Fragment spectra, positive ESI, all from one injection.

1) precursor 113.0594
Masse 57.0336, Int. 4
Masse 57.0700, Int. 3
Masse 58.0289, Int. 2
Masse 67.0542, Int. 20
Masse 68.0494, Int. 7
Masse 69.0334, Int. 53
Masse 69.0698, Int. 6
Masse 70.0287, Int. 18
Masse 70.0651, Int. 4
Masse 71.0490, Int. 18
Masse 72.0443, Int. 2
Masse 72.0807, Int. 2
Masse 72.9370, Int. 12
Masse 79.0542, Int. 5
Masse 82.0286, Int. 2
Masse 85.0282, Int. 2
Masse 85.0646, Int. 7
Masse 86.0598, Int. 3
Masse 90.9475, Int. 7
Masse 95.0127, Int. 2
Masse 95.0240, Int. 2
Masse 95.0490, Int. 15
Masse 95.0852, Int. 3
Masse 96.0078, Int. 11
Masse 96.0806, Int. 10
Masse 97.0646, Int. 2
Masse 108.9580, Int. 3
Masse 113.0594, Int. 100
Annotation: Composition C6H9O2+; not identified further. Confidence 1.00. RT = 0.4 min.
Assigned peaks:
113.0594 = C6H9O2+ precursor
95.0490 = C6H7O+
85.0646 = C5H9O+
85.0282 = C4H5O2+
71.0490 = C4H7O+
69.0698 = C5H9+
69.0334 = C4H5O+
67.0542 = C5H7+
57.0700 = C4H9+
57.0336 = C3H5O+
Possible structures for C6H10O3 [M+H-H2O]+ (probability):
(Hydroxyethyl)methacrylate, C=C(C)C(=O)OCCO, p=14%
not listed, p=86%

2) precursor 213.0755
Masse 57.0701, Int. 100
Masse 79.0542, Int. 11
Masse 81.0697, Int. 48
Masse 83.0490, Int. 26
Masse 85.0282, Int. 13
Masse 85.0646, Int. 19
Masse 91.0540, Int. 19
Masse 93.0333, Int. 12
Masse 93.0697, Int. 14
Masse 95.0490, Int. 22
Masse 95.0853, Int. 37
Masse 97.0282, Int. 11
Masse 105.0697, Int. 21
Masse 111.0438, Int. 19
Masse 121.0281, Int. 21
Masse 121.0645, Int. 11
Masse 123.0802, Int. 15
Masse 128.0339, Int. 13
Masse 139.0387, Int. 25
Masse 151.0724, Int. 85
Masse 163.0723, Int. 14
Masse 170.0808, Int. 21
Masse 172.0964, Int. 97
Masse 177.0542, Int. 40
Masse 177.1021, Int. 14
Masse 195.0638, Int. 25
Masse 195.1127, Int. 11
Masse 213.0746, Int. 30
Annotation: Composition C10H13O5+; not identified further. Confidence 0.98. RT = 0.6 min.
Assigned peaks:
213.0746 = C10H13O5+ precursor
177.0542 = C10H9O3+
139.0387 = C7H7O3+
123.0802 = C8H11O+
121.0645 = C8H9O+
121.0281 = C7H5O2+
111.0438 = C6H7O2+
105.0697 = C8H9+
97.0282 = C5H5O2+
95.0853 = C7H11+
95.0490 = C6H7O+
93.0697 = C7H9+
93.0333 = C6H5O+
91.0540 = C7H7+
85.0646 = C5H9O+
85.0282 = C4H5O2+
83.0490 = C5H7O+
81.0697 = C6H9+
79.0542 = C6H7+
57.0701 = C4H9+

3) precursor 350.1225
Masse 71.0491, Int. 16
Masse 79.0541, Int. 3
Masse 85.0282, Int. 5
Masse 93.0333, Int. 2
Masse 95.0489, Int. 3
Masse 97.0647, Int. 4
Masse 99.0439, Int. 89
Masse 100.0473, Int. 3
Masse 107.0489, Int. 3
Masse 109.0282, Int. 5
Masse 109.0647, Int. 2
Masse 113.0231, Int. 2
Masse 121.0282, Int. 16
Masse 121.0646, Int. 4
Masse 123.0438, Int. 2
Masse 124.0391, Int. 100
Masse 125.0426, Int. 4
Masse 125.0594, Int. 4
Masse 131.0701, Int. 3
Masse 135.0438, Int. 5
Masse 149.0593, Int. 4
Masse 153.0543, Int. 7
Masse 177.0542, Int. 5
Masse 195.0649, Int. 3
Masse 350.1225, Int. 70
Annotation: Composition C17H20NO7+; not identified further. Confidence 0.98. RT = 0.3 min.
Assigned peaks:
350.1225 = C17H20NO7+ precursor
177.0542 = C10H9O3+
153.0543 = C8H9O3+
135.0438 = C8H7O2+
124.0391 = C6H6NO2+
121.0282 = C7H5O2+
109.0282 = C6H5O2+
99.0439 = C5H7O2+
85.0282 = C4H5O2+
71.0491 = C4H7O+

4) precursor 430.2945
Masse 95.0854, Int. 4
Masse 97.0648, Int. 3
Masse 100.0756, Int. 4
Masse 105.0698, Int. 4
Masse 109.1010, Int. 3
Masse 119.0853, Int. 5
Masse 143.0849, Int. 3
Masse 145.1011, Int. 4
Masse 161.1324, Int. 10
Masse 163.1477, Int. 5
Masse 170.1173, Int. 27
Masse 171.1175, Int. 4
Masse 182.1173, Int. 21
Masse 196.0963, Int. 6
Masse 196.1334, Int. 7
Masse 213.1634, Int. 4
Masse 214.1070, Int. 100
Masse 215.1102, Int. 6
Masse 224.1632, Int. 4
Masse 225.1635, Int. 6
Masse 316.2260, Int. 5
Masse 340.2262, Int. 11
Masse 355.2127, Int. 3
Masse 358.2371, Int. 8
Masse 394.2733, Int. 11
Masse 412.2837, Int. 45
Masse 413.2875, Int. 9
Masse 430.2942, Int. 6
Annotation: Level 2: C26H39NO4 | [M+H]+ | CCC(C)c1c(O)c(C(=O)C2C3C(C)CC(C)CC3C=CC2C2(C)OC2C)c(O)n1C. RT = 0.5 min.
Assigned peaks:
430.2942 = C26H40NO4+ precursor
412.2837 = C26H38NO3+
394.2733 = C26H36NO2+
358.2371 = C22H32NO3+ from *C1C=CC2CC(C)CC(C)C2C1C(=O)c1c(O)c(C(C)CC)n(C)c1O
340.2262 = C22H30NO2+
316.2260 = C20H30NO2+
225.1635 = C17H21+
224.1632 = C13H22NO2+
214.1070 = C10H16NO4+
213.1634 = C16H21+
196.1334 = C11H18NO2+
196.0963 = C10H14NO3+ from *C(=O)c1c(O)c(C(C)CC)n(C)c1O
182.1173 = C10H16NO2+
171.1175 = C13H15+
170.1173 = C9H16NO2+ from *c1c(O)c(C(C)CC)n(C)c1O
163.1477 = C12H19+
161.1324 = C12H17+
145.1011 = C11H13+
143.0849 = C11H11+
119.0853 = C9H11+
109.1010 = C8H13+
105.0698 = C8H9+
97.0648 = C6H9O+
95.0854 = C7H11+

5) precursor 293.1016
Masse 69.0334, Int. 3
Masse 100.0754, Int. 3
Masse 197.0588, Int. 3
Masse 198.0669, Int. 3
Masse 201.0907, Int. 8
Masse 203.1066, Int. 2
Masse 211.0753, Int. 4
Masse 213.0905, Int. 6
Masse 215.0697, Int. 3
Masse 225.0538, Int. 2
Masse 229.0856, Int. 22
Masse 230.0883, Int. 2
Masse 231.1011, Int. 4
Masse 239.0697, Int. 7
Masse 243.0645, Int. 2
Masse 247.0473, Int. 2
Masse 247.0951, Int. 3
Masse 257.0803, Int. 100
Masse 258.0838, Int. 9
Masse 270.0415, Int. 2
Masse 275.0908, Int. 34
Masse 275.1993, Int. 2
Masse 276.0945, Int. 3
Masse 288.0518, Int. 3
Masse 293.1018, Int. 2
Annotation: [M+H]+ of C15H16O6. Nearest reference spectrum Altenuene, COc1cc(O)c2c(c1)C1=CC(O)C(O)CC1(C)OC2=O; the fit is partial, so an isomer is as likely. Compound class: Organoheterocyclic compounds / Benzopyrans. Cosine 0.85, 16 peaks. RT = 0.4 min.
Assigned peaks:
293.1018 = C15H17O6+ precursor
275.0908 = C15H15O5+
257.0803 = C15H13O4+
239.0697 = C15H11O3+
231.1011 = C14H15O3+
229.0856 = C14H13O3+
225.0538 = C14H9O3+
215.0697 = C13H11O3+
213.0905 = C14H13O2+
211.0753 = C14H11O2+
203.1066 = C13H15O2+
201.0907 = C13H13O2+
197.0588 = C13H9O2+
69.0334 = C4H5O+

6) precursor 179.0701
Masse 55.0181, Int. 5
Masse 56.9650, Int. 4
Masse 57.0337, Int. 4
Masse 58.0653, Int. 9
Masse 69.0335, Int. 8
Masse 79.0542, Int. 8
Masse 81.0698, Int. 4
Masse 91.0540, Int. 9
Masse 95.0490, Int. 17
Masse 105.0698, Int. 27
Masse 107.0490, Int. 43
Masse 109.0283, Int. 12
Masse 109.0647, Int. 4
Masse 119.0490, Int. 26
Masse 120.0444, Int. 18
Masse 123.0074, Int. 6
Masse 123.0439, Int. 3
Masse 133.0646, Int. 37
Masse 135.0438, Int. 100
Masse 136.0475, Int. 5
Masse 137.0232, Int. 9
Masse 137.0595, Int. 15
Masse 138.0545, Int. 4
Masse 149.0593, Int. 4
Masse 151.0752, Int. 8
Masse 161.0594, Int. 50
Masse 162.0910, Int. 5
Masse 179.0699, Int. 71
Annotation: Composition C10H11O3+; not identified further. Confidence 1.00. RT = 0.5 min.
Assigned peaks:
179.0699 = C10H11O3+ precursor
161.0594 = C10H9O2+
151.0752 = C9H11O2+
149.0593 = C9H9O2+
137.0595 = C8H9O2+
137.0232 = C7H5O3+
135.0438 = C8H7O2+
133.0646 = C9H9O+
119.0490 = C8H7O+
109.0647 = C7H9O+
109.0283 = C6H5O2+
107.0490 = C7H7O+
105.0698 = C8H9+
95.0490 = C6H7O+
91.0540 = C7H7+
81.0698 = C6H9+
79.0542 = C6H7+
69.0335 = C4H5O+
57.0337 = C3H5O+
55.0181 = C3H3O+

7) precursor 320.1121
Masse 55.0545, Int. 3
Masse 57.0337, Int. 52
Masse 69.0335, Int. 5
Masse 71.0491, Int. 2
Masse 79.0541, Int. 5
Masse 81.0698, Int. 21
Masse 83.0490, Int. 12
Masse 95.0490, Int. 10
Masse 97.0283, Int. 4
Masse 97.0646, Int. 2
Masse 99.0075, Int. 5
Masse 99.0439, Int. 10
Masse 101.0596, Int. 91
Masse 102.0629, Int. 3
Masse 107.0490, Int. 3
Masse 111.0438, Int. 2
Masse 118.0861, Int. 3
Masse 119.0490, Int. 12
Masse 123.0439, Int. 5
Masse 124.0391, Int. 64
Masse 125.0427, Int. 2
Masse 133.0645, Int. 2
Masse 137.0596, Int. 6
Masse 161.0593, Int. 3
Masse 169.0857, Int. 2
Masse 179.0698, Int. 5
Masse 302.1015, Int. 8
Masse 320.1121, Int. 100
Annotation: Composition C16H18NO6+; not identified further. Confidence 0.98. RT = 0.3 min.
Assigned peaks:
320.1121 = C16H18NO6+ precursor
302.1015 = C16H16NO5+
179.0698 = C10H11O3+
137.0596 = C8H9O2+
124.0391 = C6H6NO2+
123.0439 = C7H7O2+
119.0490 = C8H7O+
101.0596 = C5H9O2+
99.0439 = C5H7O2+
99.0075 = C4H3O3+
95.0490 = C6H7O+
83.0490 = C5H7O+
81.0698 = C6H9+
79.0541 = C6H7+
69.0335 = C4H5O+
57.0337 = C3H5O+

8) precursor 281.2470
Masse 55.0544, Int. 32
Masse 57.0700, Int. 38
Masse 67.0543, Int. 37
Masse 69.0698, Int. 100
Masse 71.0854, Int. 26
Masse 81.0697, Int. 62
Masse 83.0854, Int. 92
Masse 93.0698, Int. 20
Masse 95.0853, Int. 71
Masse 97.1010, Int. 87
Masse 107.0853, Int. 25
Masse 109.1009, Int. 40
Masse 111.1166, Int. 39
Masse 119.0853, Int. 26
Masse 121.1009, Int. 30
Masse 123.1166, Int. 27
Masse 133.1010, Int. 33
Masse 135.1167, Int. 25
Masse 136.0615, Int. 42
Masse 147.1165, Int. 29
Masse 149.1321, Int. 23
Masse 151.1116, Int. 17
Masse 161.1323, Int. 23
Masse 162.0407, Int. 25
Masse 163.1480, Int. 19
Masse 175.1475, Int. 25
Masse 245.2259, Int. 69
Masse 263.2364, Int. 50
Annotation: Composition C18H33O2+; not identified further. Class: Fatty Acyls. Confidence 1.00. RT = 0.8 min.
Assigned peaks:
263.2364 = C18H31O+
245.2259 = C18H29+
163.1480 = C12H19+
151.1116 = C10H15O+
149.1321 = C11H17+
147.1165 = C11H15+
135.1167 = C10H15+
133.1010 = C10H13+
123.1166 = C9H15+
121.1009 = C9H13+
119.0853 = C9H11+
111.1166 = C8H15+
109.1009 = C8H13+
107.0853 = C8H11+
97.1010 = C7H13+
95.0853 = C7H11+
93.0698 = C7H9+
83.0854 = C6H11+
81.0697 = C6H9+
71.0854 = C5H11+
69.0698 = C5H9+
67.0543 = C5H7+
57.0700 = C4H9+
55.0544 = C4H7+

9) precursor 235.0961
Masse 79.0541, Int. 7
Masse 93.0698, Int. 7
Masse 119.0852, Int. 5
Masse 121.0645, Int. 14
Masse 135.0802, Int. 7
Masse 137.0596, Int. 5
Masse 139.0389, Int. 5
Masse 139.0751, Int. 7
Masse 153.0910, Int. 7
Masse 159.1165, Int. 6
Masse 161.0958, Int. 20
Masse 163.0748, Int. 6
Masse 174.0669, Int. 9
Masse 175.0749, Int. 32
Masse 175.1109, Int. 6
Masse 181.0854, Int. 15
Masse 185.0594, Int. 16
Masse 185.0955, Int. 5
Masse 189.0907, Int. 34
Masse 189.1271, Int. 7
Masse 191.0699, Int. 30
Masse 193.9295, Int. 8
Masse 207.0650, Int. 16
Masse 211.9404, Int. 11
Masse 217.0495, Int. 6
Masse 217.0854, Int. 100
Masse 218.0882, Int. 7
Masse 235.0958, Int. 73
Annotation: Likely formula C13H14O4 ([M+H]+, ion C13H15O4+). Confidence 0.81. RT = 0.4 min.
Assigned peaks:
235.0958 = C13H15O4+ precursor
217.0854 = C13H13O3+
207.0650 = C11H11O4+
191.0699 = C11H11O3+
189.0907 = C12H13O2+
185.0594 = C12H9O2+
181.0854 = C10H13O3+
175.0749 = C11H11O2+
163.0748 = C10H11O2+
161.0958 = C11H13O+
153.0910 = C9H13O2+
139.0751 = C8H11O2+
139.0389 = C7H7O3+
137.0596 = C8H9O2+
135.0802 = C9H11O+
121.0645 = C8H9O+
119.0852 = C9H11+
93.0698 = C7H9+
79.0541 = C6H7+

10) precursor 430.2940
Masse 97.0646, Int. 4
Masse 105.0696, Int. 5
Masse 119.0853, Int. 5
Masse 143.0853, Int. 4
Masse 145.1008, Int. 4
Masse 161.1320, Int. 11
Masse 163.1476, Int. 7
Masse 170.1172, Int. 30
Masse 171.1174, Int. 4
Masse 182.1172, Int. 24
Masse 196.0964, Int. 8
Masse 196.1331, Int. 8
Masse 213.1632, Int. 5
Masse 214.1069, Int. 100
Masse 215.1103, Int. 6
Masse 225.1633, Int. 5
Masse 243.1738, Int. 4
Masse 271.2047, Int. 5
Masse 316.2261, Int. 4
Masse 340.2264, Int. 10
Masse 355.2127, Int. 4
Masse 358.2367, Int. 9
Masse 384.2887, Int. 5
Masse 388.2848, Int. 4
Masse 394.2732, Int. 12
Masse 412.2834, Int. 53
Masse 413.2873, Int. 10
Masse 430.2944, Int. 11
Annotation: [M+H]+ of C26H39NO4; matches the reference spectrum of CCC(C)c1c(O)c(C(=O)C2C3C(C)CC(C)CC3C=CC2C2(C)OC2C)c(O)n1C. RT = 0.1 min.
Assigned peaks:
430.2944 = C26H40NO4+ precursor
412.2834 = C26H38NO3+
394.2732 = C26H36NO2+
388.2848 = C24H38NO3+
384.2887 = C25H38NO2+
358.2367 = C22H32NO3+ from *C1C=CC2CC(C)CC(C)C2C1C(=O)c1c(O)c(C(C)CC)n(C)c1O
340.2264 = C22H30NO2+
316.2261 = C20H30NO2+
243.1738 = C17H23O+
225.1633 = C17H21+
214.1069 = C10H16NO4+
213.1632 = C16H21+
196.1331 = C11H18NO2+
196.0964 = C10H14NO3+ from *C(=O)c1c(O)c(C(C)CC)n(C)c1O
182.1172 = C10H16NO2+
171.1174 = C13H15+
170.1172 = C9H16NO2+ from *c1c(O)c(C(C)CC)n(C)c1O
163.1476 = C12H19+
161.1320 = C12H17+
145.1008 = C11H13+
143.0853 = C11H11+
119.0853 = C9H11+
105.0696 = C8H9+
97.0646 = C6H9O+

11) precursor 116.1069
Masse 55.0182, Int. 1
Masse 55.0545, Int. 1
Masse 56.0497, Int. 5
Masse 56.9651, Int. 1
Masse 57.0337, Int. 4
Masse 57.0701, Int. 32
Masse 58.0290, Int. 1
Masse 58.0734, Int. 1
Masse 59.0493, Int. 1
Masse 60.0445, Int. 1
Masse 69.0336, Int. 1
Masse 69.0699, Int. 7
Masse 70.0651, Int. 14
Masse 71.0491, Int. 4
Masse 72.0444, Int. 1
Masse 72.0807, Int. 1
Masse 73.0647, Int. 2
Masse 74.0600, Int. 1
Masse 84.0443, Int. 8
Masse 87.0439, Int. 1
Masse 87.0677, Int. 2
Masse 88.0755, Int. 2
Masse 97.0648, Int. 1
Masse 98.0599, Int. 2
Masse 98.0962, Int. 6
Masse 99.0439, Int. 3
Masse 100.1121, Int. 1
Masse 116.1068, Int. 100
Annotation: Composition C6H14NO+; not identified further. Confidence 1.00. RT = 0.7 min.
Assigned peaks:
116.1068 = C6H14NO+ precursor
98.0962 = C6H12N+
88.0755 = C4H10NO+
74.0600 = C3H8NO+
73.0647 = C4H9O+
72.0807 = C4H10N+
71.0491 = C4H7O+
70.0651 = C4H8N+
69.0699 = C5H9+
57.0701 = C4H9+
57.0337 = C3H5O+
56.0497 = C3H6N+

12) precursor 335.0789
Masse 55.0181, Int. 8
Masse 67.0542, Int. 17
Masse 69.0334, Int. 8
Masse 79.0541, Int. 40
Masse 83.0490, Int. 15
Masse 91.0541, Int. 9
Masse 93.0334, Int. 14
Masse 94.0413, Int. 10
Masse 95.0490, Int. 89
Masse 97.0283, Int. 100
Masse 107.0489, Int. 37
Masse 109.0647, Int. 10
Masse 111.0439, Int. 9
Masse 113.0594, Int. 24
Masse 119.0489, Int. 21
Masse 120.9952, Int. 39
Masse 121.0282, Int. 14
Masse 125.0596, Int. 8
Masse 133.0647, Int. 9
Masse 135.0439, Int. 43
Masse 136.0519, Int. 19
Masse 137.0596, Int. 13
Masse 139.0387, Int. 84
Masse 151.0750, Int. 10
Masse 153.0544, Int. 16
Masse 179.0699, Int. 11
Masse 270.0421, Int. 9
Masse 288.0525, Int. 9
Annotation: Formula C13H18O8S ([M+H]+), rings plus double bonds: 5. No structure assigned. RT = 0.8 min.
Assigned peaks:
179.0699 = C10H11O3+
153.0544 = C8H9O3+
151.0750 = C9H11O2+
139.0387 = C7H7O3+
137.0596 = C8H9O2+
136.0519 = C8H8O2+•
135.0439 = C8H7O2+
133.0647 = C9H9O+
125.0596 = C7H9O2+
121.0282 = C7H5O2+
120.9952 = C3H5O3S+
119.0489 = C8H7O+
113.0594 = C6H9O2+
111.0439 = C6H7O2+
109.0647 = C7H9O+
107.0489 = C7H7O+
97.0283 = C5H5O2+
95.0490 = C6H7O+
93.0334 = C6H5O+
91.0541 = C7H7+
83.0490 = C5H7O+
79.0541 = C6H7+
69.0334 = C4H5O+
67.0542 = C5H7+
55.0181 = C3H3O+

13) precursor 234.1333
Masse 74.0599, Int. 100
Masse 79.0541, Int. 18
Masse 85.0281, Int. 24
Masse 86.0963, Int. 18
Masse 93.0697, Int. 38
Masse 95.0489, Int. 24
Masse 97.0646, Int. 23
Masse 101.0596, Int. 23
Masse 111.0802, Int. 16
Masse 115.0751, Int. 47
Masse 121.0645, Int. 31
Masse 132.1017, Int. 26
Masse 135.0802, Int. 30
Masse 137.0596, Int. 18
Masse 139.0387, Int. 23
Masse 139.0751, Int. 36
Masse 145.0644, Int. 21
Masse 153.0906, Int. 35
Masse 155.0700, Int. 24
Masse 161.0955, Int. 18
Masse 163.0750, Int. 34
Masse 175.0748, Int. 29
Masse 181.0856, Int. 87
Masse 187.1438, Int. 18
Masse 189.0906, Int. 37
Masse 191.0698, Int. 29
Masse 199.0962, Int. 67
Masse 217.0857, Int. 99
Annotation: Composition C10H20NO5+; not identified further. Confidence 1.00. RT = 0.6 min.
Assigned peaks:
199.0962 = C10H15O4+
181.0856 = C10H13O3+
163.0750 = C10H11O2+
155.0700 = C8H11O3+
153.0906 = C9H13O2+
145.0644 = C10H9O+
139.0751 = C8H11O2+
139.0387 = C7H7O3+
137.0596 = C8H9O2+
135.0802 = C9H11O+
121.0645 = C8H9O+
115.0751 = C6H11O2+
111.0802 = C7H11O+
101.0596 = C5H9O2+
97.0646 = C6H9O+
95.0489 = C6H7O+
93.0697 = C7H9+
85.0281 = C4H5O2+
79.0541 = C6H7+

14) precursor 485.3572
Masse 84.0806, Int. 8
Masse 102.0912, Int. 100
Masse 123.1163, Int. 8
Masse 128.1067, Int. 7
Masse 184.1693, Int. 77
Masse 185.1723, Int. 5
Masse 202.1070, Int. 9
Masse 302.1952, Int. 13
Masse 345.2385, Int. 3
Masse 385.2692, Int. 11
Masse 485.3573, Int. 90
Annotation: Likely formula C26H48N2O6 ([M+H]+, ion C26H49N2O6+). Class: Piperidines. Confidence 0.98. RT = 0.7 min.
Assigned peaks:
485.3573 = C26H49N2O6+ precursor
385.2692 = C20H37N2O5+
302.1952 = C15H28NO5+
202.1070 = C9H16NO4+
184.1693 = C11H22NO+
128.1067 = C7H14NO+
123.1163 = C9H15+
102.0912 = C5H12NO+
84.0806 = C5H10N+
Possible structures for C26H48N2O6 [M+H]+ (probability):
CC1(C)CC(OC(=O)CCC(=O)OC2CC(C)(C)N(CCO)C(C)(C)C2)CC(C)(C)N1CCO, p=49%
CCON1C(C)(C)CC(OC(=O)CCC(=O)OC2CC(C)(C)N(OCC)C(C)(C)C2)CC1(C)C, p=5%
not listed, p=46%

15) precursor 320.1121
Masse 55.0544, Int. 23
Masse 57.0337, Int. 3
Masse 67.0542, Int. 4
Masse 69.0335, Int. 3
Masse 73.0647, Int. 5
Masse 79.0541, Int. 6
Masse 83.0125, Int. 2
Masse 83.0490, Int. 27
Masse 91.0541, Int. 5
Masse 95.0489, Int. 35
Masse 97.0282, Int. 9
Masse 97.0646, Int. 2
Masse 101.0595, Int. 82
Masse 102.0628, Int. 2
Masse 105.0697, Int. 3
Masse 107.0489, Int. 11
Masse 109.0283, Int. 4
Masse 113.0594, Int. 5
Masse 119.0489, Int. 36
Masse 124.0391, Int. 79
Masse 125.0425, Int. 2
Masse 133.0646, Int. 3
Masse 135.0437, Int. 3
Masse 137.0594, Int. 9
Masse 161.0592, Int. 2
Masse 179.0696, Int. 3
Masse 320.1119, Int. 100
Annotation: Composition C16H18NO6+; not identified further. Confidence 0.98. RT = 0.6 min.
Assigned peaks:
320.1119 = C16H18NO6+ precursor
137.0594 = C8H9O2+
124.0391 = C6H6NO2+
119.0489 = C8H7O+
113.0594 = C6H9O2+
109.0283 = C6H5O2+
107.0489 = C7H7O+
101.0595 = C5H9O2+
97.0282 = C5H5O2+
95.0489 = C6H7O+
91.0541 = C7H7+
83.0490 = C5H7O+
79.0541 = C6H7+
73.0647 = C4H9O+
67.0542 = C5H7+
55.0544 = C4H7+

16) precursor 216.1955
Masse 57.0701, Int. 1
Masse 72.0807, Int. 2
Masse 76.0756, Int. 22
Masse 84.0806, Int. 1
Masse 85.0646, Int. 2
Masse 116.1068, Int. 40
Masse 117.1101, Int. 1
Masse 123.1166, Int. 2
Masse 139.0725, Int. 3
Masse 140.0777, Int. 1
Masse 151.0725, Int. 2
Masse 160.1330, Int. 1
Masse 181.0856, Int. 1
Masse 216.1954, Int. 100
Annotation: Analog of 4-Hydroxy-1-(2-hydroxyethyl)-2,2,6,6-tetramethylpiperidine (CC1(C)CC(O)CC(C)(C)N1CCO); mass difference +14.0157, +CH2. Likely C12H25NO2, observed as [M+H]+. Treat the relationship as a lead only. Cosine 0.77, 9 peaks. RT = 0.5 min.
Assigned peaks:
216.1954 = C12H26NO2+ precursor
123.1166 = C9H15+
116.1068 = C6H14NO+
85.0646 = C5H9O+
84.0806 = C5H10N+
76.0756 = C3H10NO+
72.0807 = C4H10N+
57.0701 = C4H9+

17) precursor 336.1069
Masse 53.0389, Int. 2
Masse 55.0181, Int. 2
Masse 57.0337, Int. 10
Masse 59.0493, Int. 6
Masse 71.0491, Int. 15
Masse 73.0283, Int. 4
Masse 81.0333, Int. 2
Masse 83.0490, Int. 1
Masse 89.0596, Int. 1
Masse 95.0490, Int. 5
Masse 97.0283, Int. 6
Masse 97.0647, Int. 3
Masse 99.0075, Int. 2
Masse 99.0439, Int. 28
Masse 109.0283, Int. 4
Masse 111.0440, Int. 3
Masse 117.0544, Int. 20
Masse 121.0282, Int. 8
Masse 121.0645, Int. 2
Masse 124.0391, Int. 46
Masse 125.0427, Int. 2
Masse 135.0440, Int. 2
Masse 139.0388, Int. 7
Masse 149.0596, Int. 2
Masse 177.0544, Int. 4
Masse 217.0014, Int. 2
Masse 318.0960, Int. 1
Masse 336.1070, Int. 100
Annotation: Composition C16H18NO7+; not identified further. Confidence 0.93. RT = 0.3 min.
Assigned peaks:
336.1070 = C16H18NO7+ precursor
177.0544 = C10H9O3+
149.0596 = C9H9O2+
139.0388 = C7H7O3+
124.0391 = C6H6NO2+
121.0282 = C7H5O2+
117.0544 = C5H9O3+
111.0440 = C6H7O2+
109.0283 = C6H5O2+
99.0439 = C5H7O2+
97.0647 = C6H9O+
97.0283 = C5H5O2+
95.0490 = C6H7O+
81.0333 = C5H5O+
73.0283 = C3H5O2+
71.0491 = C4H7O+
59.0493 = C3H7O+
57.0337 = C3H5O+

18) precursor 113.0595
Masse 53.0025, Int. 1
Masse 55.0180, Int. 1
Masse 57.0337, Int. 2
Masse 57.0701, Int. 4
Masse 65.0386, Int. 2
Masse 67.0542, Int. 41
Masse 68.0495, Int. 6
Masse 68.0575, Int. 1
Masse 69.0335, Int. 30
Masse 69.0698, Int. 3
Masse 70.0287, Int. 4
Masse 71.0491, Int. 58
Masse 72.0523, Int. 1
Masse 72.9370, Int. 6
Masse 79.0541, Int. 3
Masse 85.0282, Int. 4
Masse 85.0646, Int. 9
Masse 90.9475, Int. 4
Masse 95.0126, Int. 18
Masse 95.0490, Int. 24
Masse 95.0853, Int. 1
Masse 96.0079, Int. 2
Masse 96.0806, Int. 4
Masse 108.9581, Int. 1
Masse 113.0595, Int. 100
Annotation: Composition C6H9O2+; not identified further. Confidence 1.00. RT = 0.8 min.
Assigned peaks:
113.0595 = C6H9O2+ precursor
95.0490 = C6H7O+
85.0646 = C5H9O+
85.0282 = C4H5O2+
71.0491 = C4H7O+
69.0698 = C5H9+
69.0335 = C4H5O+
67.0542 = C5H7+
65.0386 = C5H5+
57.0701 = C4H9+
Possible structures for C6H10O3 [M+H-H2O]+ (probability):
(Hydroxyethyl)methacrylate, C=C(C)C(=O)OCCO, p=14%
not listed, p=86%

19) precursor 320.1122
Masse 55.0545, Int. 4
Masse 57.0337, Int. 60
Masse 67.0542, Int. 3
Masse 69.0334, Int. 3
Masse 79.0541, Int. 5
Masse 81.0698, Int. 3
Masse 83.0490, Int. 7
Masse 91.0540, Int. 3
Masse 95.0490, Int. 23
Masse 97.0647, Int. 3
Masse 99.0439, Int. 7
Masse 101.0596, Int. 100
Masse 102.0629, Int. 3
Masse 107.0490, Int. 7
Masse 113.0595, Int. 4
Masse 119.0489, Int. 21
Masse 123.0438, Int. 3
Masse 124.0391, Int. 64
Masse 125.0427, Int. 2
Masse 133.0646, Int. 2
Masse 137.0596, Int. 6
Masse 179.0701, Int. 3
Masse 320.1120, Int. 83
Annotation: Composition C16H18NO6+; not identified further. Confidence 0.98. RT = 0.5 min.
Assigned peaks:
320.1120 = C16H18NO6+ precursor
137.0596 = C8H9O2+
124.0391 = C6H6NO2+
119.0489 = C8H7O+
107.0490 = C7H7O+
101.0596 = C5H9O2+
99.0439 = C5H7O2+
95.0490 = C6H7O+
83.0490 = C5H7O+
79.0541 = C6H7+
57.0337 = C3H5O+

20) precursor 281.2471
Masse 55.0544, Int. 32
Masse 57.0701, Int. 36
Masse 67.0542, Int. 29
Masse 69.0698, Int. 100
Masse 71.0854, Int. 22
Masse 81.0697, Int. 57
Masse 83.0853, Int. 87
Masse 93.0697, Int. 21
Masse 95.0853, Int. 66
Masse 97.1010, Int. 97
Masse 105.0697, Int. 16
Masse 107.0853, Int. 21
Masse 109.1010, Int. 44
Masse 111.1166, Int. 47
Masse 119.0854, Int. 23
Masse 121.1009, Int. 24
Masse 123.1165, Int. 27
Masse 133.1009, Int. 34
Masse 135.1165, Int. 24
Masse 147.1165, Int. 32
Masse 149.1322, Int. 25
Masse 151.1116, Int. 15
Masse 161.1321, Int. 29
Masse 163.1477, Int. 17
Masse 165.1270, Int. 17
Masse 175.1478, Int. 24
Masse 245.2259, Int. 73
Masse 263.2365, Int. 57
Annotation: Composition C18H33O2+; not identified further. Class: Fatty Acyls. Confidence 1.00. RT = 0.2 min.
Assigned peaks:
263.2365 = C18H31O+
245.2259 = C18H29+
165.1270 = C11H17O+
163.1477 = C12H19+
151.1116 = C10H15O+
149.1322 = C11H17+
147.1165 = C11H15+
135.1165 = C10H15+
133.1009 = C10H13+
123.1165 = C9H15+
121.1009 = C9H13+
119.0854 = C9H11+
111.1166 = C8H15+
109.1010 = C8H13+
107.0853 = C8H11+
105.0697 = C8H9+
97.1010 = C7H13+
95.0853 = C7H11+
93.0697 = C7H9+
83.0853 = C6H11+
81.0697 = C6H9+
71.0854 = C5H11+
69.0698 = C5H9+
67.0542 = C5H7+
57.0701 = C4H9+
55.0544 = C4H7+

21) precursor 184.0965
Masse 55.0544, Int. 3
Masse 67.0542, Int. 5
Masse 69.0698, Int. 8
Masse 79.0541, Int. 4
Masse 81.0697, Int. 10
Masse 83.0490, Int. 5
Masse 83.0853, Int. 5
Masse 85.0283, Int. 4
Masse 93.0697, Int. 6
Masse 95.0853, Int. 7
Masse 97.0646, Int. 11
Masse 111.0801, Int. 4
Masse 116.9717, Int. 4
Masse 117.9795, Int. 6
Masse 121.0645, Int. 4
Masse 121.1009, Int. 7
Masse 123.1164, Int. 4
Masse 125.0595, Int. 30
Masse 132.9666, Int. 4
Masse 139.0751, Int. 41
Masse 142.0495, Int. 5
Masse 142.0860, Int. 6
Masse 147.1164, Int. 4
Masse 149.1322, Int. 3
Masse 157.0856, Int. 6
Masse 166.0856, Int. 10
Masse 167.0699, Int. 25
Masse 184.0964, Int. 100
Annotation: Composition C9H14NO3+; not identified further. Confidence 1.00. RT = 0.1 min.
Assigned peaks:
184.0964 = C9H14NO3+ precursor
167.0699 = C9H11O3+
166.0856 = C9H12NO2+
157.0856 = C8H13O3+
139.0751 = C8H11O2+
125.0595 = C7H9O2+
121.0645 = C8H9O+
111.0801 = C7H11O+
97.0646 = C6H9O+
95.0853 = C7H11+
93.0697 = C7H9+
85.0283 = C4H5O2+
83.0853 = C6H11+
83.0490 = C5H7O+
81.0697 = C6H9+
79.0541 = C6H7+
69.0698 = C5H9+
67.0542 = C5H7+
55.0544 = C4H7+

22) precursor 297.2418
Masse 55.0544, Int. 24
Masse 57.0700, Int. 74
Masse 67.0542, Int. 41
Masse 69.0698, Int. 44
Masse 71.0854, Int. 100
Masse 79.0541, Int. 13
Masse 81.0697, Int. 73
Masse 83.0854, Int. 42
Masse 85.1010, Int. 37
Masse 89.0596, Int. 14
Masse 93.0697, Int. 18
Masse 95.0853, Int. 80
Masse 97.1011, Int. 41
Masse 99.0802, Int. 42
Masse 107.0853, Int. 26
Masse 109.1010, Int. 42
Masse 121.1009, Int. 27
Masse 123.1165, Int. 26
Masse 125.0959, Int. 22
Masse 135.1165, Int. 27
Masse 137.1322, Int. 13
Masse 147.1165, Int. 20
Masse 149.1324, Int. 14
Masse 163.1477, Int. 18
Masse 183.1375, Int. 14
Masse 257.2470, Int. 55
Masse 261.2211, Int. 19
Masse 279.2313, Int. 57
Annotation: Composition C18H33O3+; not identified further. Confidence 1.00. RT = 0.1 min.
Assigned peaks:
279.2313 = C18H31O2+
261.2211 = C18H29O+
183.1375 = C11H19O2+
163.1477 = C12H19+
149.1324 = C11H17+
147.1165 = C11H15+
137.1322 = C10H17+
135.1165 = C10H15+
125.0959 = C8H13O+
123.1165 = C9H15+
121.1009 = C9H13+
109.1010 = C8H13+
107.0853 = C8H11+
99.0802 = C6H11O+
97.1011 = C7H13+
95.0853 = C7H11+
93.0697 = C7H9+
85.1010 = C6H13+
83.0854 = C6H11+
81.0697 = C6H9+
79.0541 = C6H7+
71.0854 = C5H11+
69.0698 = C5H9+
67.0542 = C5H7+
57.0700 = C4H9+
55.0544 = C4H7+

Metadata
Source: Alternaria
Mass spectrometer: Q Exactive
Extract: ethyl acetate
Material: fungal culture extract
Time: 3 weeks
Method: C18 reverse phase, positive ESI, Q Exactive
Data set: Chemical and Genetic Fungal Diversity
MassIVE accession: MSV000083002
